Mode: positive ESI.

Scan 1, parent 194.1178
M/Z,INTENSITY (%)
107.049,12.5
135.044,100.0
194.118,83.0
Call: Ion formula C11H16NO2+; adduct and structure open. Retention 928 s.
Peak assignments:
194.118 C11H16NO2+ precursor
135.044 C8H7O2+ (C3H9N lost)
107.049 C7H7O+ (C4H9NO lost)

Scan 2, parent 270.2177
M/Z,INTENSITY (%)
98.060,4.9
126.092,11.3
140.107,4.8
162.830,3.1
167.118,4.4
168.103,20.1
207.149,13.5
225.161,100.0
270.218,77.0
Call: C14H28N3O2+; most likely C14H27N3O2 as [M+H]+. No structure assigned. Retention 927 s.
Peak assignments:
270.218 C14H28N3O2+ precursor
225.161 C12H21N2O2+ (C2H7N lost)
207.149 C12H19N2O+ (C2H9NO lost)
168.103 C9H14NO2+
167.118 C9H15N2O+
140.107 C8H14NO+
126.092 C7H12NO+
98.060 C5H8NO+

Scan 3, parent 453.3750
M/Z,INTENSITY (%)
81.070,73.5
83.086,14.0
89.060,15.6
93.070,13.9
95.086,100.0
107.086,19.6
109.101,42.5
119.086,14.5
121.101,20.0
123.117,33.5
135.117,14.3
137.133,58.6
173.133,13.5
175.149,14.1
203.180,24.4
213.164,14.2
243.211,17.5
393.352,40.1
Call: Ion formula C31H49O2+; adduct and structure open. Retention 842 s.
Peak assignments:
393.352 C29H45+ (C2H4O2 lost)
243.211 C18H27+
213.164 C16H21+
203.180 C15H23+
175.149 C13H19+
173.133 C13H17+
137.133 C10H17+
135.117 C10H15+
123.117 C9H15+
121.101 C9H13+
119.086 C9H11+
109.101 C8H13+
107.086 C8H11+
95.086 C7H11+
93.070 C7H9+
83.086 C6H11+
81.070 C6H9+

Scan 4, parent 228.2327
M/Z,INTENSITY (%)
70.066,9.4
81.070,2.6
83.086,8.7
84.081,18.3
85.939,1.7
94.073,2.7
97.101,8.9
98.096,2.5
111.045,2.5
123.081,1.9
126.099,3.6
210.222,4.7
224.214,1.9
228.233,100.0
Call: C14H30NO+; most likely C14H29NO as [M+H]+. No structure assigned. Retention 855 s.
Ranked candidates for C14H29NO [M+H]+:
0.14 N-tetradecylidenehydroxylamine, CCCCCCCCCCCCCC=NO
0.86 something else
Peak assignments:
228.233 C14H30NO+ precursor
210.222 C14H28N+ (H2O lost)
98.096 C6H12N+
97.101 C7H13+
84.081 C5H10N+
83.086 C6H11+
81.070 C6H9+
70.066 C4H8N+

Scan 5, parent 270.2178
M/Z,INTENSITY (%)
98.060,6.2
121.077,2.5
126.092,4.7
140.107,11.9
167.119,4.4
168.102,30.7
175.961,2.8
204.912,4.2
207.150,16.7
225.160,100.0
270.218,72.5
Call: C14H28N3O2+; most likely C14H27N3O2 as [M+H]+. No structure assigned. Retention 914 s.
Peak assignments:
270.218 C14H28N3O2+ precursor
225.160 C12H21N2O2+ (C2H7N lost)
207.150 C12H19N2O+ (C2H9NO lost)
168.102 C9H14NO2+
140.107 C8H14NO+
126.092 C7H12NO+
98.060 C5H8NO+

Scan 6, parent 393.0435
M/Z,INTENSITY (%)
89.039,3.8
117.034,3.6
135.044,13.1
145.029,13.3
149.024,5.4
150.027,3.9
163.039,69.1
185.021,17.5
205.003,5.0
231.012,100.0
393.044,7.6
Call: C15H14NaO11+; most likely C15H14O11 as [M+Na]+. No structure assigned. Retention 937 s.
Ranked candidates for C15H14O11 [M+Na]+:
0.30 2-O-Caffeoylhydroxycitric acid, O=C(O)CC(O)(C(=O)O)C(OC(=O)C=Cc1ccc(O)c(O)c1)C(=O)O
0.70 something else
Peak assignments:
393.044 C15H14NaO11+ precursor
231.012 C6H8NaO8+
185.021 C9H6NaO3+
163.039 C9H7O3+
149.024 C8H5O3+
145.029 C9H5O2+
135.044 C8H7O2+

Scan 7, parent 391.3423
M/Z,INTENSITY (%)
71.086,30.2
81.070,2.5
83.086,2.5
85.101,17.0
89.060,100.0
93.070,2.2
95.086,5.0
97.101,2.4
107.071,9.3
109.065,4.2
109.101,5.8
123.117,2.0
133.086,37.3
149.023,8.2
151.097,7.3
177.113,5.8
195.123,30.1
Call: Ion formula C22H47O5+; adduct and structure open. Class: Organooxygen compounds. Retention 848 s.
Peak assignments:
195.123 C8H19O5+
151.097 C6H15O4+
109.101 C8H13+
109.065 C7H9O+
107.071 C4H11O3+
95.086 C7H11+
85.101 C6H13+
71.086 C5H11+

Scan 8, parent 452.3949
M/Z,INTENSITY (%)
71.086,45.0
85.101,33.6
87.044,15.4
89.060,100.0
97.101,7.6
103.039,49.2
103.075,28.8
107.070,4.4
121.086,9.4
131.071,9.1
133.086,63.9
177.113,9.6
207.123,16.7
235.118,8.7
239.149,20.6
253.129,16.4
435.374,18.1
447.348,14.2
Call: C24H54NO6+; most likely C24H50O6 as [M+NH4]+. No structure assigned. Retention 858 s.
Ranked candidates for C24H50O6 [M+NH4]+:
0.49 CCCCCCCCCCCCCCOCCOCCOCCOCCOCCO
0.51 something else
Peak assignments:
239.149 C10H23O6+
207.123 C9H19O5+
131.071 C6H11O3+
121.086 C5H13O3+
107.070 C4H11O3+
103.075 C5H11O2+
103.039 C4H7O3+
97.101 C7H13+
87.044 C4H7O2+
85.101 C6H13+
71.086 C5H11+

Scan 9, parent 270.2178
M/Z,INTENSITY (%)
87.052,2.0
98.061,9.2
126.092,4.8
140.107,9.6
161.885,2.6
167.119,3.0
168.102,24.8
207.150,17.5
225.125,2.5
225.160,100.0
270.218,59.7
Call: C14H28N3O2+; most likely C14H27N3O2 as [M+H]+. No structure assigned. Retention 867 s.
Peak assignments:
270.218 C14H28N3O2+ precursor
225.160 C12H21N2O2+ (C2H7N lost)
207.150 C12H19N2O+ (C2H9NO lost)
168.102 C9H14NO2+
140.107 C8H14NO+
126.092 C7H12NO+
98.061 C5H8NO+

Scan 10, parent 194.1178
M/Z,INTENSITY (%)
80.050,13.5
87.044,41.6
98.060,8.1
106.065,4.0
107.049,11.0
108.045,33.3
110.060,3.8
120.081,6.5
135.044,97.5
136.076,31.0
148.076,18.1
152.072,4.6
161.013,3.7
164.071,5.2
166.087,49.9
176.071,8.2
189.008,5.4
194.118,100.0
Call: C11H16NO2+; most likely C11H15NO2 as [M+H]+. No structure assigned. Retention 938 s.
Ranked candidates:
0.05 isoproterenol, CC(C)NCC(O)c1ccc(O)c(O)c1 as [M+H-H2O]+
0.05 2-phenyl-2-(propylamino)acetic acid, CCCNC(C(=O)O)c1ccccc1 as [M+H]+
0.03 2-phenyl-2-(propan-2-ylamino)acetic acid, CC(C)NC(C(=O)O)c1ccccc1 as [M+H]+
0.87 something else
Peak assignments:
194.118 C11H16NO2+ precursor
166.087 C9H12NO2+ (C2H4 lost)
164.071 C9H10NO2+ (C2H6 lost)
148.076 C9H10NO+ (C2H6O lost)
136.076 C8H10NO+ (C3H6O lost)
135.044 C8H7O2+ (C3H9N lost)
120.081 C8H10N+ (C3H6O2 lost)
108.045 C6H6NO+ (C5H10O lost)
107.049 C7H7O+ (C4H9NO lost)
106.065 C7H8N+ (C4H8O2 lost)
98.060 C5H8NO+ (C6H8O lost)
87.044 C4H7O2+
80.050 C5H6N+

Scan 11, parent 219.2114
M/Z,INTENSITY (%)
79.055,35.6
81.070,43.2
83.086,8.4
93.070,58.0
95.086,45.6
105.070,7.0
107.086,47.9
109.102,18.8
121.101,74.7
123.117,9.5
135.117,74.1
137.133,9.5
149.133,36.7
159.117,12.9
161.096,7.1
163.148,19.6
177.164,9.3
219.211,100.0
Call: Ion formula C16H27+; adduct and structure open. Retention 840 s.
Peak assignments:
219.211 C16H27+ precursor
177.164 C13H21+ (C3H6 lost)
163.148 C12H19+ (C4H8 lost)
149.133 C11H17+ (C5H10 lost)
137.133 C10H17+ (C6H10 lost)
135.117 C10H15+ (C6H12 lost)
123.117 C9H15+ (C7H12 lost)
121.101 C9H13+ (C7H14 lost)
109.102 C8H13+
107.086 C8H11+
105.070 C8H9+
95.086 C7H11+
93.070 C7H9+
83.086 C6H11+
81.070 C6H9+
79.055 C6H7+

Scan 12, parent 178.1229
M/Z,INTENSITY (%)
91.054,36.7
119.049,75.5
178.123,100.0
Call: Ion formula C11H16NO+; adduct and structure open. Retention 923 s.
Ranked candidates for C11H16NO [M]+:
0.19 trimethyl(phenacyl)azanium, C[N+](C)(C)CC(=O)c1ccccc1
0.06 [(E)-2-(4-hydroxyphenyl)ethenyl]-trimethylazanium, C[N+](C)(C)C=Cc1ccc(O)cc1
0.06 trimethyl-(4-methylbenzoyl)azanium, Cc1ccc(C(=O)[N+](C)(C)C)cc1
0.04 (2-formylphenyl)methyl-trimethylazanium, C[N+](C)(C)Cc1ccccc1C=O
0.65 something else
Peak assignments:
178.123 C11H16NO+ precursor
119.049 C8H7O+ (C3H9N lost)
91.054 C7H7+ (C4H9NO lost)

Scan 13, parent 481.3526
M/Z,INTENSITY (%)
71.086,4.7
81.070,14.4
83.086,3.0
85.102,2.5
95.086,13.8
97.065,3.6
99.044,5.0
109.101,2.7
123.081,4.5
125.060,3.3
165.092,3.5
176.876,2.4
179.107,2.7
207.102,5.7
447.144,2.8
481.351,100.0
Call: Tentative composition C28H49O6+. Another ion of the same compound would help confirm this. Retention 871 s.
Peak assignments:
481.351 C28H49O6+ precursor
207.102 C12H15O3+
179.107 C11H15O2+
165.092 C10H13O2+
125.060 C7H9O2+
123.081 C8H11O+
109.101 C8H13+
99.044 C5H7O2+
97.065 C6H9O+
95.086 C7H11+
85.102 C6H13+
83.086 C6H11+
81.070 C6H9+
71.086 C5H11+

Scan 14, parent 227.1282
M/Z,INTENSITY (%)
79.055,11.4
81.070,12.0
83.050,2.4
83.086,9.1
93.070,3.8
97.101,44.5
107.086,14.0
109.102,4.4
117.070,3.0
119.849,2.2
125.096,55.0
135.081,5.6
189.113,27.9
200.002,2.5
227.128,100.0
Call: Ion formula C12H19O4+; adduct and structure open. Retention 875 s.
Peak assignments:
227.128 C12H19O4+ precursor
189.113 C9H17O4+ (C3H2 lost)
135.081 C9H11O+ (C3H8O3 lost)
125.096 C8H13O+
117.070 C9H9+
109.102 C8H13+
107.086 C8H11+
97.101 C7H13+
93.070 C7H9+
83.086 C6H11+
83.050 C5H7O+
81.070 C6H9+
79.055 C6H7+

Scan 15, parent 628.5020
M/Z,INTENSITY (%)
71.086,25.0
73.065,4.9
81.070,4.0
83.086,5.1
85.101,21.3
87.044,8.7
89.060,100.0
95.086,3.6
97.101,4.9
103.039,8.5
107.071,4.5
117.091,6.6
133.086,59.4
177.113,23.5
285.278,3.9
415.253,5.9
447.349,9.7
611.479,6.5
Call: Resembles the [M+NH4]+ spectrum of Polidocanol (CCCCCCCCCCCCOCCOCCOCCOCCOCCOCCOCCOCCOCCO, m/z 600.4681); the precursor differs by +C2H4. That gives C32H66O10 ([M+NH4]+). Most simply C2H4 more (chain two carbons longer, or two methyls), position undetermined. The scaffold is a hypothesis. Retention 842 s.
Peak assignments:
415.253 C18H39O10+
285.278 C18H37O2+
177.113 C8H17O4+
133.086 C6H13O3+
117.091 C6H13O2+
107.071 C4H11O3+
97.101 C7H13+
89.060 C4H9O2+
87.044 C4H7O2+
85.101 C6H13+
83.086 C6H11+
73.065 C4H9O+
71.086 C5H11+

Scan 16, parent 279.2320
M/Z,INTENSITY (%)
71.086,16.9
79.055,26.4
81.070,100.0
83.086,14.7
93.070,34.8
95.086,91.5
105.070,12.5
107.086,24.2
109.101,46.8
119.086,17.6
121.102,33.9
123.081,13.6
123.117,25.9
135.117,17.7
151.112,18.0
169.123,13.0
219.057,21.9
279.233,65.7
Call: Ion formula C18H31O2+; adduct and structure open. Retention 842 s.
Peak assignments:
279.233 C18H31O2+ precursor
169.123 C10H17O2+
151.112 C10H15O+
135.117 C10H15+
123.117 C9H15+
123.081 C8H11O+
121.102 C9H13+
119.086 C9H11+
109.101 C8H13+
107.086 C8H11+
105.070 C8H9+
95.086 C7H11+
93.070 C7H9+
83.086 C6H11+
81.070 C6H9+
79.055 C6H7+
71.086 C5H11+

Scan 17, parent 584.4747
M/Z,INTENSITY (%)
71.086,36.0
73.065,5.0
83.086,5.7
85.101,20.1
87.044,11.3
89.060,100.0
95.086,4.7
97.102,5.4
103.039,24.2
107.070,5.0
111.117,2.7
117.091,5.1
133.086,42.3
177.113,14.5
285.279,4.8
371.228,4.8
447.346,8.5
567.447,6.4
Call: C30H66NO9+; most likely C30H62O9 as [M+NH4]+. No structure assigned. Class: Organooxygen compounds. Retention 853 s.
Ranked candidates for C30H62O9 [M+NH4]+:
0.50 CCCCCCCCCCCCCCOCCOCCOCCOCCOCCOCCOCCOCCO
0.50 something else
Peak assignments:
567.447 C30H63O9+ (NH3 lost)
371.228 C16H35O9+
285.279 C18H37O2+
177.113 C8H17O4+
133.086 C6H13O3+
117.091 C6H13O2+
107.070 C4H11O3+
103.039 C4H7O3+
97.102 C7H13+
95.086 C7H11+
89.060 C4H9O2+
87.044 C4H7O2+
85.101 C6H13+
83.086 C6H11+
73.065 C4H9O+
71.086 C5H11+

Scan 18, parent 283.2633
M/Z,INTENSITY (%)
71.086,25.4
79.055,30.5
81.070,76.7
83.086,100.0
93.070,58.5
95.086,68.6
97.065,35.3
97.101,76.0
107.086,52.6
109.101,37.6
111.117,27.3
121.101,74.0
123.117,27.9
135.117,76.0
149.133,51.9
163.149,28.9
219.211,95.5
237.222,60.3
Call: C18H34O2, [M+H]+: FA 18:1 or an isomer (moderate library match). (fatty acid). Retention 839 s.
Peak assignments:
219.211 C16H27+ (C2H8O2 lost)
149.133 C11H17+
135.117 C10H15+
123.117 C9H15+
121.101 C9H13+
111.117 C8H15+
109.101 C8H13+
107.086 C8H11+
97.101 C7H13+
97.065 C6H9O+
95.086 C7H11+
93.070 C7H9+
83.086 C6H11+
81.070 C6H9+
79.055 C6H7+
71.086 C5H11+

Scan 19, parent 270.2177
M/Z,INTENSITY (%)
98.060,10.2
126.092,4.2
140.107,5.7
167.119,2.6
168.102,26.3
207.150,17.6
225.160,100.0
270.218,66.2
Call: C14H28N3O2+; most likely C14H27N3O2 as [M+H]+. No structure assigned. Retention 896 s.
Peak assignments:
270.218 C14H28N3O2+ precursor
225.160 C12H21N2O2+ (C2H7N lost)
207.150 C12H19N2O+ (C2H9NO lost)
168.102 C9H14NO2+
140.107 C8H14NO+
126.092 C7H12NO+
98.060 C5H8NO+

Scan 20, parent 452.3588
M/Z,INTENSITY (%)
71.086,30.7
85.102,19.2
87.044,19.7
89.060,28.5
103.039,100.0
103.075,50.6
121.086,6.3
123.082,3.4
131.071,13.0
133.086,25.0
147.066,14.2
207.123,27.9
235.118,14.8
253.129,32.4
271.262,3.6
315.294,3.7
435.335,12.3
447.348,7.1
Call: C23H50NO7+; most likely C23H46O7 as [M+NH4]+. No structure assigned. Class: Carboxylic acids and derivatives. Retention 868 s.
Ranked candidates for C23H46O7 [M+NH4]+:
0.30 CCCCCCCCCCCCCOCCOCCOCCOCCOCC(=O)O
0.18 CCCCCCCCCCCCCOC(=O)COCCOCCOCCOCCO
0.52 something else
Peak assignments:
253.129 C10H21O7+
235.118 C10H19O6+
207.123 C9H19O5+
147.066 C6H11O4+
133.086 C6H13O3+
131.071 C6H11O3+
121.086 C5H13O3+
103.075 C5H11O2+
103.039 C4H7O3+
89.060 C4H9O2+
87.044 C4H7O2+
85.102 C6H13+
71.086 C5H11+

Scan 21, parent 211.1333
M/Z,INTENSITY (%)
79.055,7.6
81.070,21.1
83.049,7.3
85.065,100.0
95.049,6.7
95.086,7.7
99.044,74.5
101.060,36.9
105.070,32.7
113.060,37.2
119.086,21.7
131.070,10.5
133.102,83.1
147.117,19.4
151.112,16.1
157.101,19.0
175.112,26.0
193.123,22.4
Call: Ion formula C12H19O3+; adduct and structure open. Retention 899 s.
Peak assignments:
193.123 C12H17O2+ (H2O lost)
175.112 C12H15O+ (2 H2O lost)
157.101 C12H13+ (3 H2O lost)
151.112 C10H15O+ (C2H4O2 lost)
147.117 C11H15+ (CH2O2 + H2O lost)
133.102 C10H13+ (C2H6O3 lost)
131.070 C6H11O3+ (C6H8 lost)
119.086 C9H11+ (C3H8O3 lost)
113.060 C6H9O2+ (C6H10O lost)
105.070 C8H9+
101.060 C5H9O2+
99.044 C5H7O2+
95.086 C7H11+
95.049 C6H7O+
85.065 C5H9O+
83.049 C5H7O+
81.070 C6H9+
79.055 C6H7+

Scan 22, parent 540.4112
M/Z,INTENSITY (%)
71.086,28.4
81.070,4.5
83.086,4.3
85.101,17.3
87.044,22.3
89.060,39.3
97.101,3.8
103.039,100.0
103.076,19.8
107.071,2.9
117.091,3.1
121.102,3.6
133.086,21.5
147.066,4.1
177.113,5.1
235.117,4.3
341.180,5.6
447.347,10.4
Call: C27H58NO9+; most likely C27H54O9 as [M+NH4]+. No structure assigned. Class: Carboxylic acids and derivatives. Retention 871 s.
Ranked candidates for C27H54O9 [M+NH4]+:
0.13 CCCCCCCCCCCCCOCCOCCOCCOCCOCCOCCOCC(=O)O
0.87 something else
Peak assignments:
341.180 C14H29O9+
235.117 C10H19O6+
177.113 C8H17O4+
147.066 C6H11O4+
133.086 C6H13O3+
103.076 C5H11O2+
103.039 C4H7O3+
89.060 C4H9O2+
87.044 C4H7O2+
85.101 C6H13+
83.086 C6H11+
81.070 C6H9+
71.086 C5H11+

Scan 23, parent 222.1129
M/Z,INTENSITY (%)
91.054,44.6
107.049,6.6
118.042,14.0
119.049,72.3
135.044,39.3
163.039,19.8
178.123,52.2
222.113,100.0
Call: Ion formula C12H16NO3+; adduct and structure open. Retention 932 s.
Peak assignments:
222.113 C12H16NO3+ precursor
178.123 C11H16NO+ (CO2 lost)
163.039 C9H7O3+ (C3H9N lost)
135.044 C8H7O2+ (C4H9NO lost)
119.049 C8H7O+
118.042 C8H6O+•
107.049 C7H7O+
91.054 C7H7+

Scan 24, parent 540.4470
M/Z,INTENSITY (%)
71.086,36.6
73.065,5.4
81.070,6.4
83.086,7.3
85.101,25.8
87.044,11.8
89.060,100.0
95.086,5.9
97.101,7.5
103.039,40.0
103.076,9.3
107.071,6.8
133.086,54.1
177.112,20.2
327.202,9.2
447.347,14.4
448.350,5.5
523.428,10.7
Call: C28H62NO8+; most likely C28H58O8 as [M+NH4]+. No structure assigned. Class: Organooxygen compounds. Retention 856 s.
Ranked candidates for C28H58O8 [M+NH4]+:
0.48 CCCCCCCCCCCCCCOCCOCCOCCOCCOCCOCCOCCO
0.52 something else
Peak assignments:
327.202 C14H31O8+
107.071 C4H11O3+
103.076 C5H11O2+
103.039 C4H7O3+
97.101 C7H13+
95.086 C7H11+
87.044 C4H7O2+
85.101 C6H13+
83.086 C6H11+
81.070 C6H9+
73.065 C4H9O+
71.086 C5H11+

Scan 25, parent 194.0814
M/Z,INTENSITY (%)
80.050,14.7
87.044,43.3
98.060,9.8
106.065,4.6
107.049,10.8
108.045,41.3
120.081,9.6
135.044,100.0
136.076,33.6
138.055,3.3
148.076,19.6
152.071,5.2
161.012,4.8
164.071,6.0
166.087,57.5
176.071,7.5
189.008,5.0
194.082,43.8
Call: Ion formula C10H12NO3+; adduct and structure open. Retention 939 s.
Peak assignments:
194.082 C10H12NO3+ precursor
176.071 C10H10NO2+ (H2O lost)
166.087 C9H12NO2+ (CO lost)
164.071 C9H10NO2+ (CH2O lost)
152.071 C8H10NO2+ (C2H2O lost)
148.076 C9H10NO+ (CH2O2 lost)
136.076 C8H10NO+ (C2H2O2 lost)
135.044 C8H7O2+ (C2H5NO lost)
120.081 C8H10N+ (C2H2O3 lost)
108.045 C6H6NO+ (C4H6O2 lost)
107.049 C7H7O+ (C3H5NO2 lost)
106.065 C7H8N+ (C3H4O3 lost)
98.060 C5H8NO+ (C5H4O2 lost)
87.044 C4H7O2+
80.050 C5H6N+

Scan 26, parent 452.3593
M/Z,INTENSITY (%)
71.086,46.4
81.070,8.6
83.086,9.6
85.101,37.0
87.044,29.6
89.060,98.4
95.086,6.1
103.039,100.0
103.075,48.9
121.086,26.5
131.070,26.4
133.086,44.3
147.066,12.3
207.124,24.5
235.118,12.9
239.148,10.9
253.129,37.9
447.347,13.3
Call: C23H50NO7+; most likely C23H46O7 as [M+NH4]+. No structure assigned. Class: Carboxylic acids and derivatives. Retention 860 s.
Ranked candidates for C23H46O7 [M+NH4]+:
0.30 CCCCCCCCCCCCCOCCOCCOCCOCCOCC(=O)O
0.18 CCCCCCCCCCCCCOC(=O)COCCOCCOCCOCCO
0.52 something else
Peak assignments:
253.129 C10H21O7+
239.148 C10H23O6+
235.118 C10H19O6+
207.124 C9H19O5+
147.066 C6H11O4+
133.086 C6H13O3+
131.070 C6H11O3+
121.086 C5H13O3+
103.075 C5H11O2+
103.039 C4H7O3+
95.086 C7H11+
89.060 C4H9O2+
87.044 C4H7O2+
85.101 C6H13+
83.086 C6H11+
81.070 C6H9+
71.086 C5H11+

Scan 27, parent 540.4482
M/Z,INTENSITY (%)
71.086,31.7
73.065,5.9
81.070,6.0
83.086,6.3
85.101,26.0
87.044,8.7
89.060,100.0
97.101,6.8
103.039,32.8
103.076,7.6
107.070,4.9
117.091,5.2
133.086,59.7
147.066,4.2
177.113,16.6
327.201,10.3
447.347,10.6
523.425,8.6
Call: C28H62NO8+; most likely C28H58O8 as [M+NH4]+. No structure assigned. Class: Organooxygen compounds. Retention 854 s.
Ranked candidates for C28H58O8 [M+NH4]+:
0.48 CCCCCCCCCCCCCCOCCOCCOCCOCCOCCOCCOCCO
0.52 something else
Peak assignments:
327.201 C14H31O8+
147.066 C6H11O4+
117.091 C6H13O2+
107.070 C4H11O3+
103.076 C5H11O2+
103.039 C4H7O3+
97.101 C7H13+
87.044 C4H7O2+
85.101 C6H13+
83.086 C6H11+
81.070 C6H9+
73.065 C4H9O+
71.086 C5H11+

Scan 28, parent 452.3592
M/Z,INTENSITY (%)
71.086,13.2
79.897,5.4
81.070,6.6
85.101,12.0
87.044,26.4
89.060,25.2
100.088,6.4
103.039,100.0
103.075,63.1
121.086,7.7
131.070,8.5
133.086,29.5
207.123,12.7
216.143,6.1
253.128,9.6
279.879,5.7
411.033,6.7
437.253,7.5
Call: C23H50NO7+; most likely C23H46O7 as [M+NH4]+. No structure assigned. Class: Carboxylic acids and derivatives. Retention 878 s.
Ranked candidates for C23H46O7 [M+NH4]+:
0.30 CCCCCCCCCCCCCOCCOCCOCCOCCOCC(=O)O
0.18 CCCCCCCCCCCCCOC(=O)COCCOCCOCCOCCO
0.52 something else
Peak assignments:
253.128 C10H21O7+
207.123 C9H19O5+
133.086 C6H13O3+
131.070 C6H11O3+
121.086 C5H13O3+
103.075 C5H11O2+
103.039 C4H7O3+
89.060 C4H9O2+
87.044 C4H7O2+
85.101 C6H13+
81.070 C6H9+
71.086 C5H11+

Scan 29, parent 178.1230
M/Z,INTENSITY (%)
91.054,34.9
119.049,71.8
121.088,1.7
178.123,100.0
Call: Ion formula C11H16NO+; adduct and structure open. Retention 914 s.
Ranked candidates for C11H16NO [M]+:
0.37 (2-formylphenyl)methyl-trimethylazanium, C[N+](C)(C)Cc1ccccc1C=O
0.25 (4-formylphenyl)methyl-trimethylazanium, C[N+](C)(C)Cc1ccc(C=O)cc1
0.05 trimethyl-(2-oxo-1-phenylethyl)azanium, C[N+](C)(C)C(C=O)c1ccccc1
0.05 trimethyl(phenacyl)azanium, C[N+](C)(C)CC(=O)c1ccccc1
0.28 something else
Peak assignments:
178.123 C11H16NO+ precursor
119.049 C8H7O+ (C3H9N lost)
91.054 C7H7+ (C4H9NO lost)

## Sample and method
Organism or sample type: Solanum lycopersicum
MS platform: Q Exactive
Preparation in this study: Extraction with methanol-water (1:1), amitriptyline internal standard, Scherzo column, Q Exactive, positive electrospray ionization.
Extract: methanol-water (1:1)
Method: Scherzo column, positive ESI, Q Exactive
Material: Seed
Data set: Tomato Endophyte Positive Mode
Keywords: Tomato, Endophyte
